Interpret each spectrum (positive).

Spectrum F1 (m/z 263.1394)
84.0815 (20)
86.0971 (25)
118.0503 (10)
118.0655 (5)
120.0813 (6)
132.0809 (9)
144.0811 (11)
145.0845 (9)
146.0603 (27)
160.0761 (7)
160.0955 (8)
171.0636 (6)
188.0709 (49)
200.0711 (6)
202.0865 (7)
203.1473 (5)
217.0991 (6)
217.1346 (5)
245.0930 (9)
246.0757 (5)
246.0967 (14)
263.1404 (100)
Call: Best ion formula, uncertain: C14H19N2O3+. Confidence 0.80. Observed at 139 s.

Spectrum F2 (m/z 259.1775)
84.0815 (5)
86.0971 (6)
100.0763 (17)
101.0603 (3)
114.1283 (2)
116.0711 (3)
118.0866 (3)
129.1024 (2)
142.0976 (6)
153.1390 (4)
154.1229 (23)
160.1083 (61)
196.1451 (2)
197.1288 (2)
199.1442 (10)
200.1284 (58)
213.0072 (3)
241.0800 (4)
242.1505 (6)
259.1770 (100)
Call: Likely formula C11H22N4O3 ([M+H]+, ion C11H23N4O3+). Class: Carboxylic acids and derivatives. Confidence 0.94. Observed at 140 s.
Candidates for C11H22N4O3 [M+H]+, with the chance of each: CC(C)C(NC(=O)CCCCNC(=N)N)C(=O)O (in silico) 0.19; none of these 0.81

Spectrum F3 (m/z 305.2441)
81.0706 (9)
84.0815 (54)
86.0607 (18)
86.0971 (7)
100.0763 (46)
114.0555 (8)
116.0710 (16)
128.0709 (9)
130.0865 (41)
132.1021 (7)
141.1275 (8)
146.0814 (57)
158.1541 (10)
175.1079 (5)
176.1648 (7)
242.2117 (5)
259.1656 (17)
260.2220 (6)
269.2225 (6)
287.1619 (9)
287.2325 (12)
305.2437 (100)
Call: Composition C15H33N2O4+; not identified further. Class: Carboxylic acids and derivatives. Confidence 0.92. Observed at 140 s.
Candidates for C15H32N2O4 [M+H]+, with the chance of each: 2-amino-6-(1,4-dihydroxynonan-3-ylamino)hexanoic acid, CCCCCC(O)C(CCO)NCCCCC(N)C(=O)O 0.22; none of these 0.78

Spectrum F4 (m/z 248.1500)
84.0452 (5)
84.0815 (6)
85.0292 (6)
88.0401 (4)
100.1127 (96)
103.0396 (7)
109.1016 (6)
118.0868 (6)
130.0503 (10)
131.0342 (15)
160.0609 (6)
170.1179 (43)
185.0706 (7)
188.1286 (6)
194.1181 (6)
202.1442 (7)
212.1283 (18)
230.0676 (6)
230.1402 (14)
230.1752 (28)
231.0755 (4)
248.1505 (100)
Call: Likely formula C11H21NO5 ([M+H]+, ion C11H22NO5+). Confidence 0.77. Observed at 141 s.
Candidates for C11H21NO5 [M+H]+, with the chance of each: O=C(O)CCC(NCCCCCCO)C(=O)O (in silico) 0.12; CCCCCC(O)NC(CCC(=O)O)C(=O)O (in silico) 0.04; none of these 0.84

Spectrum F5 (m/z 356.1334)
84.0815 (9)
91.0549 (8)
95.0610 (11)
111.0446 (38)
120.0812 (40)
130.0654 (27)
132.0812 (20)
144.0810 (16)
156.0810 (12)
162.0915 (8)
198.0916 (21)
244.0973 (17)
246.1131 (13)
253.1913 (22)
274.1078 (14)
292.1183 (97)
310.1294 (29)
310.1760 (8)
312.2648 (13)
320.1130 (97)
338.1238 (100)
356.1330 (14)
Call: Likely formula C16H21NO8 ([M+H]+, ion C16H22NO8+). Class: Carboxylic acids and derivatives. Confidence 0.99. Observed at 141 s.
Candidates for C16H21NO8 [M+H]+, with the chance of each: COC1C(C(=O)NC(Cc2ccccc2)C(=O)O)OC(O)C(O)C1O (in silico) 0.10; COC1C(O)OC(C(=O)NC(Cc2ccccc2)C(=O)O)C(O)C1O (in silico) 0.03; none of these 0.87

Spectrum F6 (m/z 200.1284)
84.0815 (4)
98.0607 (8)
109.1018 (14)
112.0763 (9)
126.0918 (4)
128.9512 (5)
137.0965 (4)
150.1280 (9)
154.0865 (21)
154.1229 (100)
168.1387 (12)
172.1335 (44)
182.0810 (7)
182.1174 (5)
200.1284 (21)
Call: Composition C10H18NO3+; not identified further. Confidence 1.00. Observed at 145 s.

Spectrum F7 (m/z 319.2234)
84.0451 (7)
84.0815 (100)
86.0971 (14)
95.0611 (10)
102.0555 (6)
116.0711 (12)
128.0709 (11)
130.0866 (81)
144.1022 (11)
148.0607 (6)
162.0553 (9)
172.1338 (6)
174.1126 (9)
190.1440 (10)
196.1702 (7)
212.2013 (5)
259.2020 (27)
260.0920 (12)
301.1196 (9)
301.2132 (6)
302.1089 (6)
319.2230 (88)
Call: Likely formula C15H30N2O5 ([M+H]+, ion C15H31N2O5+). Class: Carboxylic acids and derivatives. Confidence 0.95. Observed at 148 s.

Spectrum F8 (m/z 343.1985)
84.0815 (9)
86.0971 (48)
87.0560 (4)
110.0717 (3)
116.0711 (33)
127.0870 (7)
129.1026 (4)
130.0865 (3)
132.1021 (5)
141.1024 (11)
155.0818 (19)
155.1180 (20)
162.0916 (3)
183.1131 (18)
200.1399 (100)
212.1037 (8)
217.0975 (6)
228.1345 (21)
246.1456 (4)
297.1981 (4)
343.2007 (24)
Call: Likely formula C15H26N4O5 ([M+H]+, ion C15H27N4O5+). Confidence 0.91. Observed at 148 s.

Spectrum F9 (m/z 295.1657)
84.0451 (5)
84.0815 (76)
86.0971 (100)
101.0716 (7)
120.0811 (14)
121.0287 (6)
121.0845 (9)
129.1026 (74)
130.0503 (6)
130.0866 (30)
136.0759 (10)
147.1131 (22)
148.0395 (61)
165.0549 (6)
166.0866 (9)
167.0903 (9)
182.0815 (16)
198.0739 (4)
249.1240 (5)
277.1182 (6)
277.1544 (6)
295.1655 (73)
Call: Likely formula C15H22N2O4 ([M+H]+, ion C15H23N2O4+). Class: Carboxylic acids and derivatives. Confidence 0.93. Observed at 148 s.

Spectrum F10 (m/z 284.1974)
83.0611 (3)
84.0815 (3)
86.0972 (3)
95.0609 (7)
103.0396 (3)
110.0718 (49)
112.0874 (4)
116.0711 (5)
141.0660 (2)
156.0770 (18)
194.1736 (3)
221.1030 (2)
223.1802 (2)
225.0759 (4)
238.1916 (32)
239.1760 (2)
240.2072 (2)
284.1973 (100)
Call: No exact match. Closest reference: a known compound, CCCCCCCCC(=O)NC(Cc1c[nH]cn1)C(=O)O ([M+H]+ 296.1969), shifted by -12.0000 (-C). Ion C14H26N3O3+, neutral C14H25N3O3. The formula is firmer than the structure. Observed at 148 s.

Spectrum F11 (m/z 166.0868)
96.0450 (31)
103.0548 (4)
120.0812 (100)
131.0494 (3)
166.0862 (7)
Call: Phenylalanine, C9H11NO2, [M+H]+, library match (level 2). SMILES NC(Cc1ccccc1)C(=O)O. Compound class: Carboxylic acids and derivatives. Observed at 150 s.

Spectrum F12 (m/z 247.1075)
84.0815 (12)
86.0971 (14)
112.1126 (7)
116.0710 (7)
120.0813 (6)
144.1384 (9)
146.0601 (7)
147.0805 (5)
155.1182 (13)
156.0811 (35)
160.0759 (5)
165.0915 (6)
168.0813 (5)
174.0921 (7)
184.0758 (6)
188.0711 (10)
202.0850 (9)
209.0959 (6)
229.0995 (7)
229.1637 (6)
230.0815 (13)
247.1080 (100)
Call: Likely formula C13H14N2O3 ([M+H]+, ion C13H15N2O3+). Confidence 0.92. Observed at 151 s.

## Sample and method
Organism: Mus musculus
Acquired on: Q Exactive
Study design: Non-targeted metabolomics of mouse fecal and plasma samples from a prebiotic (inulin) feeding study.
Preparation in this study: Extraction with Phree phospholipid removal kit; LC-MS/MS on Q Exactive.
Material: feces
Extract: Phree phospholipid removal kit
Treatment: inulin prebiotic
Project: Plasma and Fecal Samples
MassIVE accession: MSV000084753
